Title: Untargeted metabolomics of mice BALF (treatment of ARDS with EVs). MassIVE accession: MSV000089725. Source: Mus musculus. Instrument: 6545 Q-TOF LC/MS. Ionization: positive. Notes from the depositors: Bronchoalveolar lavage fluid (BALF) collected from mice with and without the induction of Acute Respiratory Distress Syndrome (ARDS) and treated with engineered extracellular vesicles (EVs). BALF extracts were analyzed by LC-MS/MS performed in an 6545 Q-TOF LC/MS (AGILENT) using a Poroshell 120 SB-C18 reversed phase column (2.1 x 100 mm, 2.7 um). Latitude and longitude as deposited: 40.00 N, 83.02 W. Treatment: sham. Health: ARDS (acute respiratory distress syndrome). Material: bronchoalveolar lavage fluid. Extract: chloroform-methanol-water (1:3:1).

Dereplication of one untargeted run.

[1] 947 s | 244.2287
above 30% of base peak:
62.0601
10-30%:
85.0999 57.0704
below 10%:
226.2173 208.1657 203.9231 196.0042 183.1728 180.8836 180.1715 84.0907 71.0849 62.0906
Lipid: NAE 12:0 (C14H29NO2, [M+H]+). The spectrum gives chain length, not branching or attachment site.
Peaks:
- 226.2173 C14H28NO+ (H2O lost)
- 71.0849 C5H11+ (C9H19NO2 lost)
- 62.0601 C2H8NO+ (C12H22O lost)
- 57.0704 C4H9+ (C10H21NO2 lost)

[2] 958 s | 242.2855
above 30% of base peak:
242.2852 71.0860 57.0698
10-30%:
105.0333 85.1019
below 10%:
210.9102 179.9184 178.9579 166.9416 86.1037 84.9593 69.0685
Ion formula C16H36N+; adduct and structure open. Likely class: Organonitrogen compounds. Estimated probability 1.00.
Peaks:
- 242.2852 C16H36N+ (precursor)
- 85.1019 C6H13+ (C10H23N lost)
- 71.0860 C5H11+ (C11H25N lost)
- 57.0698 C4H9+ (C12H27N lost)

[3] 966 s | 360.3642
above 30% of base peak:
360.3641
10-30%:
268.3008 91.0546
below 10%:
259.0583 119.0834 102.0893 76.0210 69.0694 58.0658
Ion formula C25H46N+; adduct and structure open. Likely class: Benzene and substituted derivatives. Estimated probability 1.00.
Peaks:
- 360.3641 C25H46N+ (precursor)
- 268.3008 C18H38N+ (C7H8 lost)
- 91.0546 C7H7+
- 69.0694 C5H9+
- 58.0658 C3H8N+

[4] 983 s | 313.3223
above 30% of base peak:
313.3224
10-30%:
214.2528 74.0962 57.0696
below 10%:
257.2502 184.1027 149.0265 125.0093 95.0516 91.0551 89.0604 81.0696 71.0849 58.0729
Ion C19H41N2O+, likely [M+H]+ of C19H40N2O; structure open. Estimated probability 0.92.
Structure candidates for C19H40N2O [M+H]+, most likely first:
- 1-butyl-3-tetradecylurea, CCCCCCCCCCCCCCNC(=O)NCCCC: 0.30
- not listed: 0.70
Peaks:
- 313.3224 C19H41N2O+ (precursor)
- 214.2528 C14H32N+ (C5H9NO lost)
- 91.0551 C7H7+
- 81.0696 C6H9+
- 74.0962 C4H12N+
- 71.0849 C5H11+
- 57.0696 C4H9+

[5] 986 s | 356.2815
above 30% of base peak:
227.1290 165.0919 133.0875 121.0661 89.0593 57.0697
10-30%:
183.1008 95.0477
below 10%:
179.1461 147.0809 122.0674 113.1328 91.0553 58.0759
Ion formula C20H38NO4+; adduct and structure open. Estimated probability 1.00.
Peaks:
- 227.1290 C12H19O4+ (C8H19N lost)
- 183.1008 C10H15O3+ (C10H23NO lost)
- 165.0919 C10H13O2+ (C10H25NO2 lost)
- 147.0809 C10H11O+
- 113.1328 C8H17+
- 91.0553 C7H7+
- 57.0697 C4H9+

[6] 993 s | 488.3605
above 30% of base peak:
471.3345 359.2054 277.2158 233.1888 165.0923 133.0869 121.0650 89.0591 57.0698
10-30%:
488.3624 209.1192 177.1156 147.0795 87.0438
Ion formula C26H50NO7+; adduct and structure open. Likely class: Benzene and substituted derivatives. Estimated probability 1.00.
Peaks:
- 488.3624 C26H50NO7+ (precursor)
- 471.3345 C26H47O7+ (NH3 lost)
- 359.2054 C18H31O7+ (C8H19N lost)
- 233.1888 C16H25O+
- 209.1192 C15H15N+•
- 177.1156 C11H15NO+•
- 147.0795 C10H11O+
- 121.0650 C8H9O+
- 87.0438 C4H7O2+
- 57.0698 C4H9+

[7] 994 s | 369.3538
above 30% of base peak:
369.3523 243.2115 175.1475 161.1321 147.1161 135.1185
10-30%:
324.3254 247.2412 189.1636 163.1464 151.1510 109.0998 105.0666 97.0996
Ion formula C27H45+; adduct and structure open. Estimated probability 1.00.
Peaks:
- 369.3523 C27H45+ (precursor)
- 247.2412 C18H31+ (C9H14 lost)
- 243.2115 C18H27+ (C9H18 lost)
- 189.1636 C14H21+ (C13H24 lost)
- 175.1475 C13H19+ (C14H26 lost)
- 161.1321 C12H17+
- 147.1161 C11H15+

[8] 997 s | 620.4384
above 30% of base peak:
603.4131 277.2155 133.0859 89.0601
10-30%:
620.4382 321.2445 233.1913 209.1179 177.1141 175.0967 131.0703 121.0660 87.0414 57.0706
Ion formula C32H62NO10+; adduct and structure open. Estimated probability 0.99.
Peaks:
- 620.4382 C32H62NO10+ (precursor)
- 603.4131 C32H59O10+ (NH3 lost)
- 277.2155 C18H29O2+
- 233.1913 C16H25O+
- 209.1179 C12H17O3+
- 177.1141 C11H15NO+•
- 175.0967 C8H15O4+
- 133.0859 C6H13O3+
- 131.0703 C6H11O3+
- 121.0660 C8H9O+
- 89.0601 C4H9O2+
- 57.0706 C4H9+

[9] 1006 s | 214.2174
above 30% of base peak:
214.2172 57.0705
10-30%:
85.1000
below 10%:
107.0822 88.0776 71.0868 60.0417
Ion formula C13H28NO+; adduct and structure open. Estimated probability 1.00.
Peaks:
- 214.2172 C13H28NO+ (precursor)
- 85.1000 C6H13+ (C7H15NO lost)
- 57.0705 C4H9+ (C9H19NO lost)

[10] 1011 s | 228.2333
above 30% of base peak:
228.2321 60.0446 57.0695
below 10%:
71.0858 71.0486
Ion C14H30NO+, likely [M+H]+ of C14H29NO; structure open. Estimated probability 0.93.
Structure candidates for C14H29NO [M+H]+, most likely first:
- Tetradecanamide, CCCCCCCCCCCCCC(N)=O: 0.30
- N-dodecyl-N-methylformamide, CCCCCCCCCCCCN(C)C=O: 0.04
- N-dodecylacetamide, CCCCCCCCCCCCNC(C)=O: 0.03
- not listed: 0.63
Peaks:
- 228.2321 C14H30NO+ (precursor)
- 71.0858 C5H11+ (C9H19NO lost)
- 71.0486 C4H7O+ (C10H23N lost)
- 60.0446 C2H6NO+ (C12H24 lost)
- 57.0695 C4H9+ (C10H21NO lost)

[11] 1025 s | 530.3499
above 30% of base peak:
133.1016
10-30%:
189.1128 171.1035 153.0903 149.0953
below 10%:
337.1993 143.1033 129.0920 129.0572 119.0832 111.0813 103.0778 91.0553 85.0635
Ion formula C31H48NO6+; adduct and structure open. Likely class: Benzene and substituted derivatives. Estimated probability 0.97.
Peaks:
- 337.1993 C19H29O5+ (C12H19NO lost)
- 189.1128 C9H17O4+
- 171.1035 C12H13N+•
- 153.0903 C9H13O2+
- 149.0953 C10H13O+
- 133.1016 C10H13+
- 129.0920 C7H13O2+
- 111.0813 C7H11O+
- 91.0553 C7H7+

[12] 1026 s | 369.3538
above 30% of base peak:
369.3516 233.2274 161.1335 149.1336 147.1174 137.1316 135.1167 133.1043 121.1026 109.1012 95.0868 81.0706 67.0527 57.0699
Ion formula C27H45+; adduct and structure open. Estimated probability 1.00.
Peaks:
- 369.3516 C27H45+ (precursor)
- 233.2274 C17H29+ (C10H16 lost)
- 161.1335 C12H17+
- 149.1336 C11H17+
- 147.1174 C11H15+
- 137.1316 C10H17+
- 135.1167 C10H15+
- 109.1012 C8H13+
- 81.0706 C6H9+
- 57.0699 C4H9+

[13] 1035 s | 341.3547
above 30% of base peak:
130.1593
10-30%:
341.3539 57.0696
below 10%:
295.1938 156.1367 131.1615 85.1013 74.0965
Ion C21H45N2O+, likely [M+H]+ of C21H44N2O; structure open. Estimated probability 0.99.
Structure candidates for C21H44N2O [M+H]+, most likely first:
- 1,1-dibutyl-3-dodecylurea, CCCCCCCCCCCCNC(=O)N(CCCC)CCCC: 0.48
- not listed: 0.52
Peaks:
- 341.3539 C21H45N2O+ (precursor)
- 130.1593 C8H20N+
- 74.0965 C4H12N+
- 57.0696 C4H9+

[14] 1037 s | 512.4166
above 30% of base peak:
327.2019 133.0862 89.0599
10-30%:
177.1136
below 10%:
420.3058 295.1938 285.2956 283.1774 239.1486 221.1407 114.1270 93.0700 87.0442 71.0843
Ion C26H58NO8+, likely [M+NH4]+ of C26H54O8; structure open. Likely class: Organooxygen compounds. Estimated probability 0.95.
Structure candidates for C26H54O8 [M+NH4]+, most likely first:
- Dodecylheptaglycol, CCCCCCCCCCCCOCCOCCOCCOCCOCCOCCOCCO: 0.30
- CCCCCCCCCCC(C)OCCOCCOCCOCCOCCOCCOCCO (in silico): 0.05
- not listed: 0.65
Peaks:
- 327.2019 C14H31O8+ (C12H27N lost)
- 239.1486 C10H23O6+
- 177.1136 C11H15NO+•
- 133.0862 C6H13O3+
- 93.0700 C7H9+
- 89.0599 C4H9O2+

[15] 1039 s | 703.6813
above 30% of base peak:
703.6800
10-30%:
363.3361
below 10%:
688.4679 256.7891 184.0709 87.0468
Ion C42H88N4NaO2+, likely [2M+Na]+ of C21H44N2O; structure open. Likely class: Organic carbonic acids and derivatives. This ion alone may not settle the call. Estimated probability 0.92.

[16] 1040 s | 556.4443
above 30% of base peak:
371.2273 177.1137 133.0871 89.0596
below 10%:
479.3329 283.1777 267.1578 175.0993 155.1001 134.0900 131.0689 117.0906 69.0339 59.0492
Ion formula C28H62NO9+; adduct and structure open. Likely class: Organooxygen compounds. Estimated probability 0.98.
Peaks:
- 371.2273 C16H35O9+ (C12H27N lost)
- 267.1578 C15H23O4+
- 177.1137 C11H15NO+•
- 133.0871 C6H13O3+
- 117.0906 C6H13O2+
- 89.0596 C4H9O2+
- 69.0339 C4H5O+
- 59.0492 C3H7O+

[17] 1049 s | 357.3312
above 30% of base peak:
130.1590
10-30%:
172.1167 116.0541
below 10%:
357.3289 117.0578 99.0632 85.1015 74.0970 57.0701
Ion C21H45N2S+, likely [M+H]+ of C21H44N2S; structure open. Likely class: Thioureas. Estimated probability 0.96.
Structure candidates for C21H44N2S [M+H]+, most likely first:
- CCCCCCCCCCCCNC(=S)N(CCCC)CCCC (in silico): 0.22
- not listed: 0.78
Peaks:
- 357.3289 C21H45N2S+ (precursor)
- 172.1167 C9H18NS+ (C12H27N lost)
- 130.1590 C8H20N+

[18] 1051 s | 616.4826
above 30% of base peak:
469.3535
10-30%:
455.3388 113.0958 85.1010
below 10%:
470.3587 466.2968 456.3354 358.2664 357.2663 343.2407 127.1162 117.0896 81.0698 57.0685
Ion C34H66NO8+, likely [M+NH4]+ of C34H62O8; structure open. Estimated probability 0.94.
Structure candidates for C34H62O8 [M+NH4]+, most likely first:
- CCCCCCCC(=O)OCC(COC(=O)CCCCCC)(COC(=O)CCCCCC)COC(=O)CCCCCC (in silico): 0.14
- CCCCCCCC(=O)OCC(COC(=O)CCCCC)(COC(=O)CCCCCC)COC(=O)CCCCCCC: 0.06
- not listed: 0.80
Peaks:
- 469.3535 C27H49O6+ (C7H17NO2 lost)
- 455.3388 C26H47O6+ (C8H19NO2 lost)
- 113.0958 C7H13O+
- 85.1010 C6H13+

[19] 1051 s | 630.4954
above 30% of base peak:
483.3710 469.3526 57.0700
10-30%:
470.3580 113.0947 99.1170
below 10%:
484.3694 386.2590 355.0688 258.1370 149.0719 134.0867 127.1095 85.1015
Ion C35H68NO8+, likely [M+NH4]+ of C35H64O8; structure open. Estimated probability 0.97.
Structure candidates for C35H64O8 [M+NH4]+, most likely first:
- CCCCC(CC)C(=O)OCC(COC(=O)C(CC)CCC)(COC(=O)C(CC)CCC)COC(=O)C(CC)CCCC (in silico): 0.09
- [2,2-bis(heptanoyloxymethyl)-3-octanoyloxypropyl] octanoate, CCCCCCCC(=O)OCC(COC(=O)CCCCCC)(COC(=O)CCCCCC)COC(=O)CCCCCCC: 0.08
- not listed: 0.83
Peaks:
- 483.3710 C28H51O6+ (C7H17NO2 lost)
- 469.3526 C27H49O6+ (C8H19NO2 lost)
- 99.1170 C7H15+
- 57.0700 C4H9+

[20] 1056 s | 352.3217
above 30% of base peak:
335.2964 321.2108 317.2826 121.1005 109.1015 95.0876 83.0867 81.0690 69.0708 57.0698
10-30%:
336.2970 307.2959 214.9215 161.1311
Ion formula C22H42NO2+; adduct and structure open. Estimated probability 0.97.
Peaks:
- 335.2964 C22H39O2+ (NH3 lost)
- 317.2826 C22H37O+ (H2O + NH3 lost)
- 121.1005 C9H13+
- 109.1015 C8H13+
- 83.0867 C6H11+
- 81.0690 C6H9+
- 69.0708 C5H9+
- 57.0698 C4H9+

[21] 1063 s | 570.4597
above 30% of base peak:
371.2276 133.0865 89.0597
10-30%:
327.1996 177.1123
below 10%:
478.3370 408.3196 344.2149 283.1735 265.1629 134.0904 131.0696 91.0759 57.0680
Ion C29H64NO9+, likely [M+NH4]+ of C29H60O9; structure open. Estimated probability 0.93.
Structure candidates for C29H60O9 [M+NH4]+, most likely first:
- CCCCCCCCCCCC(C)OCCOCCOCCOCCOCCOCCOCCOCCO: 0.26
- CCCCCCCCCCCCCOCCOCCOCCOCCOCCOCCOCCOCCO: 0.14
- CCCCCCCCCCC(CC)OCCOCCOCCOCCOCCOCCOCCOCCO (in silico): 0.04
- CCCCCCC(CCCCCC)OCCOCCOCCOCCOCCOCCOCCOCCO (in silico): 0.03
- not listed: 0.53
Peaks:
- 371.2276 C16H35O9+ (C13H29N lost)
- 327.1996 C14H31O8+
- 283.1735 C12H27O7+
- 265.1629 C12H25O6+
- 177.1123 C8H17O4+
- 133.0865 C6H13O3+
- 131.0696 C6H11O3+
- 91.0759 C4H11O2+
- 89.0597 C4H9O2+

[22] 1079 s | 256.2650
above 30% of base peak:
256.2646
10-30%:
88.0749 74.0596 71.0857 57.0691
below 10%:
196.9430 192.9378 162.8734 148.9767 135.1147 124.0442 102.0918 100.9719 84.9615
Ion C16H34NO+, likely [M+H]+ of C16H33NO; structure open. Estimated probability 0.94.
Structure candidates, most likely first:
- Lauryldiethanolamine, CCCCCCCCCCCCN(CCO)CCO as [M+H-H2O]+: 0.13
- Palmitamide, CCCCCCCCCCCCCCCC(N)=O as [M+H]+: 0.05
- not listed: 0.82
Peaks:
- 256.2646 C16H34NO+ (precursor)
- 102.0918 C5H12NO+ (C11H22 lost)
- 88.0749 C4H10NO+ (C12H24 lost)
- 74.0596 C3H8NO+ (C13H26 lost)
- 71.0857 C5H11+ (C11H23NO lost)
- 57.0691 C4H9+ (C12H25NO lost)

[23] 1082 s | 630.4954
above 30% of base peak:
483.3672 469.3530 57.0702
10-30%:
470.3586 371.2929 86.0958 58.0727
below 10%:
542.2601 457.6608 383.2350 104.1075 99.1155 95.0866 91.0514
Ion C35H68NO8+, likely [M+NH4]+ of C35H64O8; structure open. Estimated probability 0.92.
Structure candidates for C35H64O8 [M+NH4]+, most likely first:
- CCCCC(CC)C(=O)OCC(COC(=O)C(CC)CCC)(COC(=O)C(CC)CCC)COC(=O)C(CC)CCCC (in silico): 0.09
- [2,2-bis(heptanoyloxymethyl)-3-octanoyloxypropyl] octanoate, CCCCCCCC(=O)OCC(COC(=O)CCCCCC)(COC(=O)CCCCCC)COC(=O)CCCCCCC: 0.08
- not listed: 0.83
Peaks:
- 483.3672 C28H51O6+ (C7H17NO2 lost)
- 469.3530 C27H49O6+ (C8H19NO2 lost)
- 95.0866 C7H11+
- 57.0702 C4H9+
